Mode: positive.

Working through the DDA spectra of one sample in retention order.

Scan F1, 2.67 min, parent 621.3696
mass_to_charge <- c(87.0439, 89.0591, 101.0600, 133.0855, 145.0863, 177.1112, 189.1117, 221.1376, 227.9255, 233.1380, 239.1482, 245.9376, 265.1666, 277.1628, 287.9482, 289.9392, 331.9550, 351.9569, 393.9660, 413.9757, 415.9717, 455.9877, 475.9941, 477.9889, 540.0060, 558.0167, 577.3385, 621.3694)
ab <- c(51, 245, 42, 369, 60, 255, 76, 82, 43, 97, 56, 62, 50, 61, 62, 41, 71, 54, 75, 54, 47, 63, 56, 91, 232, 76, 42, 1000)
ann <- c("C4H7O2+", "C4H9O2+", "C5H9O2+", NA, "C7H13O3+", NA, "C9H17O4+", "C10H21O5+", NA, "C11H21O5+", "C10H23O6+", NA, NA, NA, NA, NA, NA, NA, NA, NA, NA, NA, NA, NA, NA, NA, NA, "C27H57O15+ (precursor)")
Call: C27H57O15+; most likely C27H56O15 as [M+H]+. No structure assigned.

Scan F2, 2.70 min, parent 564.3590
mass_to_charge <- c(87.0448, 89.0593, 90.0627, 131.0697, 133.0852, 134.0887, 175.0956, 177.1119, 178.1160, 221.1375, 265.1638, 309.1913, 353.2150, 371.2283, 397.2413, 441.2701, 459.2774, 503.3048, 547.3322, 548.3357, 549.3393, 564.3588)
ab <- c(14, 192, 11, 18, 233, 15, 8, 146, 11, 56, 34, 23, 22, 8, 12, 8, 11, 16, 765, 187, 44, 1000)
ann <- c("C4H7O2+", "C4H9O2+", NA, "C6H11O3+", NA, NA, "C8H15O4+", NA, NA, "C10H21O5+", "C12H25O6+", "C14H29O7+", NA, NA, NA, NA, NA, "C22H47O12+ (C2H7NO lost)", "C24H51O13+ (NH3 lost)", NA, NA, "C24H54NO13+ (precursor)")
Call: Formula C24H50O13, ion [M+NH4]+. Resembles dodecaethylene glycol (OCCOCCOCCOCCOCCOCCOCCOCCOCCOCCOCCOCCO) but not peak for peak; possibly an isomer. (Organic oxygen compounds / Organooxygen compounds)

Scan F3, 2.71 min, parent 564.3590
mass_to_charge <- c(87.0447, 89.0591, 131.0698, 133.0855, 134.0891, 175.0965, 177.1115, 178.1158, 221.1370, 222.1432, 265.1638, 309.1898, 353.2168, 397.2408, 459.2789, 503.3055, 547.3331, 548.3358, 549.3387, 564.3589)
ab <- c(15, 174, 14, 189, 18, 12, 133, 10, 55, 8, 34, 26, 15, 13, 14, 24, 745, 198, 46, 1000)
ann <- c("C4H7O2+", "C4H9O2+", "C6H11O3+", NA, NA, "C8H15O4+", NA, NA, "C10H21O5+", NA, "C12H25O6+", "C14H29O7+", NA, NA, NA, "C22H47O12+ (C2H7NO lost)", "C24H51O13+ (NH3 lost)", NA, NA, "C24H54NO13+ (precursor)")
Call: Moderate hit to dodecaethylene glycol, OCCOCCOCCOCCOCCOCCOCCOCCOCCOCCOCCOCCO; C24H50O13 as [M+NH4]+. The formula is firmer than the structure. (Organooxygen compounds)
